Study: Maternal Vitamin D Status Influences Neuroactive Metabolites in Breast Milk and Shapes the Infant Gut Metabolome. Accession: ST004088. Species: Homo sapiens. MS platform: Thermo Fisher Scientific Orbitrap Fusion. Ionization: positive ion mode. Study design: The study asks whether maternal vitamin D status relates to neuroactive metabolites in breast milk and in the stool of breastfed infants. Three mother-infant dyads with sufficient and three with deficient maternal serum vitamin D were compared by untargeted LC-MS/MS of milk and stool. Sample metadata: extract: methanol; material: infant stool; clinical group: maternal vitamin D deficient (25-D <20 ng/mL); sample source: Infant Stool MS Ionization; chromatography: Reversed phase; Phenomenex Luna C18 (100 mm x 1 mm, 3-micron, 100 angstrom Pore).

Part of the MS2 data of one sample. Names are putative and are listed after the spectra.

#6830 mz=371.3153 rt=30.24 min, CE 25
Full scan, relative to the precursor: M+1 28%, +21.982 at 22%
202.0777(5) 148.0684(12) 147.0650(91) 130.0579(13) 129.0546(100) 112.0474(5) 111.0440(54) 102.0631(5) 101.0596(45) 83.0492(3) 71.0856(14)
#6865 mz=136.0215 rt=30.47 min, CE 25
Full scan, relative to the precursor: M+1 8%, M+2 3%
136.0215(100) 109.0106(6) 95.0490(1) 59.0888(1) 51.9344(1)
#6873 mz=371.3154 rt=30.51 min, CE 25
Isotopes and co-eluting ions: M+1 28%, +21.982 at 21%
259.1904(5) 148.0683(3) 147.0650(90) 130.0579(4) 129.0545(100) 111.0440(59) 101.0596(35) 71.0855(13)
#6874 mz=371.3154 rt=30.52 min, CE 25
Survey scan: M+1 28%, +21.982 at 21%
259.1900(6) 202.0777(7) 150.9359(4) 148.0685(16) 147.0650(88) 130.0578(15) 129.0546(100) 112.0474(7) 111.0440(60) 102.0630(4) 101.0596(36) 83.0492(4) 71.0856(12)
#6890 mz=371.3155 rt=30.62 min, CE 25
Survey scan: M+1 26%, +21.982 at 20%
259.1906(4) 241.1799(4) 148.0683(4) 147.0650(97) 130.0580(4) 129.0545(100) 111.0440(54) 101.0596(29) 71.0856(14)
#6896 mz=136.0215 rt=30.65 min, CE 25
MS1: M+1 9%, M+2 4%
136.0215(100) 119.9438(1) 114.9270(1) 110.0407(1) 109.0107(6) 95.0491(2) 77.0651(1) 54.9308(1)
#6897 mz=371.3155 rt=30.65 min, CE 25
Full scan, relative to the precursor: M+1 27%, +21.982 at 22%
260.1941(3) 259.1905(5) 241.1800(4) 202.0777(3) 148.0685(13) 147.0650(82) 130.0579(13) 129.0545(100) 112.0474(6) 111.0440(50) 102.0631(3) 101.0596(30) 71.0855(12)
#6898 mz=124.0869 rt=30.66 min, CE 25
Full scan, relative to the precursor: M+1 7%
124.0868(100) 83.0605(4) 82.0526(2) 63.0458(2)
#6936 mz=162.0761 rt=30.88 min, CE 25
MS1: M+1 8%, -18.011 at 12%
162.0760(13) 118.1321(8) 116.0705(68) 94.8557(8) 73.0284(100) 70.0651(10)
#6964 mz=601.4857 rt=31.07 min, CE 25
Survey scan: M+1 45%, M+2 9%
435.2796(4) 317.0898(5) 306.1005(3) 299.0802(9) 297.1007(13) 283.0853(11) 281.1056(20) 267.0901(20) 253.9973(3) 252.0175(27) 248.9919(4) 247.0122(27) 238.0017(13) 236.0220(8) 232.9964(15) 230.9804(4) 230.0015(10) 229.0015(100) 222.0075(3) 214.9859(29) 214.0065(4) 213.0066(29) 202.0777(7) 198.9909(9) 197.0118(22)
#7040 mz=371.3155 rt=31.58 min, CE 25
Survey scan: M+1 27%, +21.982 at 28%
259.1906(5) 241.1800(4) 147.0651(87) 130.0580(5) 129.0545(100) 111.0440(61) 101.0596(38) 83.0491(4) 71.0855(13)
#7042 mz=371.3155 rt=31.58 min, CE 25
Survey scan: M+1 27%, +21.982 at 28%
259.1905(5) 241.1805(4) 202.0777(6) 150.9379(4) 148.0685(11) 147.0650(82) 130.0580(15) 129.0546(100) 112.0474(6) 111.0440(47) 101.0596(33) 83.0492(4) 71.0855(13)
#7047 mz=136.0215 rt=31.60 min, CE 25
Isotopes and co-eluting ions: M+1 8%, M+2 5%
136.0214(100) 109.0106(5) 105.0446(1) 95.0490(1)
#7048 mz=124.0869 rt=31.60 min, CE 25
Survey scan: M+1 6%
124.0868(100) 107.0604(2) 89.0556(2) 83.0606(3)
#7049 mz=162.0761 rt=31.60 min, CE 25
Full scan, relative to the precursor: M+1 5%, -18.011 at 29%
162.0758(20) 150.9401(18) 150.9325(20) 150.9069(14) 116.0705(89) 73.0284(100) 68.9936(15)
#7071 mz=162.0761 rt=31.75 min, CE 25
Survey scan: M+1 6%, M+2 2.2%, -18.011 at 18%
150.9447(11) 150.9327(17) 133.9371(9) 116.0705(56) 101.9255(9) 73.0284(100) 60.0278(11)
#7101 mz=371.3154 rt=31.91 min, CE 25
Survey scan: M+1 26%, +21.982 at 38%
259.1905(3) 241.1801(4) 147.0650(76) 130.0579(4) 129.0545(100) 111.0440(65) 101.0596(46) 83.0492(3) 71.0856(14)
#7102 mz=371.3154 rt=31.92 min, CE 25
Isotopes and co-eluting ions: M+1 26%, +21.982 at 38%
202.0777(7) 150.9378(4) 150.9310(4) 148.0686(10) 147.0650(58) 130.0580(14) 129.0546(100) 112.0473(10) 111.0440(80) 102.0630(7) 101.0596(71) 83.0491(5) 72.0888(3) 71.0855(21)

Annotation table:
6830 (371.3153): Formula C22H42O4, ion [M+H]+. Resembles Di(2-ethylhexyl) adipate (C(=O)(CCCCC(=O)OCC(CC)CCCC)OCC(CC)CCCC) but not peak for peak; possibly an isomer.
Peaks: 147.0650: C6H11O4+ | 129.0546: C6H9O3+ | 111.0440: C6H7O2+ | 101.0596: C5H9O2+ | 83.0492: C5H7O+ | 71.0856: C5H11+
6865 (136.0215): The ion is C7H6NS+.
Peaks: 136.0215: C7H6NS+ precursor | 109.0106: C6H5S+ (HCN lost)
6873 (371.3154): Level 2: Di(2-ethylhexyl) adipate | C22H42O4 | [M+H]+ | CCCCC(CC)COC(=O)CCCCC(=O)OCC(CC)CCCC.
Peaks: 259.1904: C14H27O4+ (piece *OC(=O)CCCCC(=O)OCC(CC)CCCC) | 147.0650: C6H11O4+ | 129.0545: C6H9O3+ | 111.0440: C6H7O2+ | 101.0596: C5H9O2+ | 71.0855: C5H11+
6874 (371.3154): Formula C22H42O4, ion [M+H]+. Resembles Di(2-ethylhexyl) adipate (CCCCC(CC)COC(=O)CCCCC(=O)OCC(CC)CCCC) but not peak for peak; possibly an isomer.
Peaks: 259.1900: C14H27O4+ | 147.0650: C6H11O4+ | 129.0546: C6H9O3+ | 111.0440: C6H7O2+ | 101.0596: C5H9O2+ | 83.0492: C5H7O+ | 71.0856: C5H11+
6890 (371.3155): Di(2-ethylhexyl) adipate, C22H42O4, [M+H]+, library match (level 2). SMILES CCCCC(CC)COC(=O)CCCCC(=O)OCC(CC)CCCC.
Peaks: 259.1906: C14H27O4+ (piece *OC(=O)CCCCC(=O)OCC(CC)CCCC) | 241.1799: C14H25O3+ (piece *C(=O)CCCCC(=O)OCC(CC)CCCC) | 147.0650: C6H11O4+ | 129.0545: C6H9O3+ | 111.0440: C6H7O2+ | 101.0596: C5H9O2+ | 71.0856: C5H11+
6896 (136.0215): The ion is C7H6NS+.
Peaks: 136.0215: C7H6NS+ precursor | 109.0107: C6H5S+ (HCN lost)
6897 (371.3155): Tentative: Di(2-ethylhexyl) adipate (C22H42O4, [M+H]+), CCCCC(CC)COC(=O)CCCCC(=O)OCC(CC)CCCC, or a close isomer.
Peaks: 259.1905: C14H27O4+ | 241.1800: C14H25O3+ | 147.0650: C6H11O4+ | 129.0545: C6H9O3+ | 111.0440: C6H7O2+ | 101.0596: C5H9O2+ | 71.0855: C5H11+
6898 (124.0869): The ion is C6H10N3+.
Peaks: 124.0868: C6H10N3+ precursor | 83.0605: C4H7N2+ (C2H3N lost)
6936 (162.0761): The ion is C6H12NO4+.
Peaks: 162.0760: C6H12NO4+ precursor | 116.0705: C5H10NO2+ (CH2O2 lost) | 73.0284: C3H5O2+ (C3H7NO2 lost) | 70.0651: C4H8N+ (C2H4O4 lost)
6964 (601.4857): No confident match or formula.
7040 (371.3155): Neutral formula C22H42O4 ([M+H]+); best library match Di(2-ethylhexyl) adipate, SMILES CCCCC(CC)COC(=O)CCCCC(=O)OCC(CC)CCCC.
Peaks: 259.1906: C14H27O4+ (piece *OC(=O)CCCCC(=O)OCC(CC)CCCC) | 241.1800: C14H25O3+ (piece *C(=O)CCCCC(=O)OCC(CC)CCCC) | 147.0651: C6H11O4+ | 129.0545: C6H9O3+ | 111.0440: C6H7O2+ | 101.0596: C5H9O2+ | 83.0491: C5H7O+ | 71.0855: C5H11+
7042 (371.3155): Level 3: C22H42O4 | [M+H]+ | Di(2-ethylhexyl) adipate or isomer | C(C)CCC(CC)COC(=O)CCCCC(=O)OCC(CC)CCCC.
Peaks: 259.1905: C14H27O4+ | 241.1805: C14H25O3+ | 147.0650: C6H11O4+ | 129.0546: C6H9O3+ | 111.0440: C6H7O2+ | 101.0596: C5H9O2+ | 71.0855: C5H11+
7047 (136.0215): The ion is C7H6NS+.
Peaks: 136.0214: C7H6NS+ precursor | 109.0106: C6H5S+ (HCN lost)
7048 (124.0869): The ion is C6H10N3+.
Peaks: 124.0868: C6H10N3+ precursor | 107.0604: C6H7N2+ (NH3 lost) | 83.0606: C4H7N2+ (C2H3N lost)
7049 (162.0761): The ion is C6H12NO4+. Class: Carboxylic acids and derivatives.
Peaks: 162.0758: C6H12NO4+ precursor | 116.0705: C5H10NO2+ (CH2O2 lost) | 73.0284: C3H5O2+ (C3H7NO2 lost)
7071 (162.0761): The ion is C6H12NO4+.
Peaks: 116.0705: C5H10NO2+ (CH2O2 lost) | 73.0284: C3H5O2+ (C3H7NO2 lost)
7101 (371.3154): C22H42O4, seen as [M+H]+. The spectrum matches Di(2-ethylhexyl) adipate, CCCCC(CC)COC(=O)CCCCC(=O)OCC(CC)CCCC (MSI level 2).
Peaks: 259.1905: C14H27O4+ (piece *OC(=O)CCCCC(=O)OCC(CC)CCCC) | 241.1801: C14H25O3+ (piece *C(=O)CCCCC(=O)OCC(CC)CCCC) | 147.0650: C6H11O4+ | 129.0545: C6H9O3+ | 111.0440: C6H7O2+ | 101.0596: C5H9O2+ | 83.0492: C5H7O+ | 71.0856: C5H11+
7102 (371.3154): C22H42O4, [M+H]+: Di(2-ethylhexyl) adipate or an isomer (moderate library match). CCCCC(CC)COC(=O)CCCCC(=O)OCC(CC)CCCC.
Peaks: 147.0650: C6H11O4+ | 129.0546: C6H9O3+ | 111.0440: C6H7O2+ | 101.0596: C5H9O2+ | 83.0491: C5H7O+ | 71.0855: C5H11+
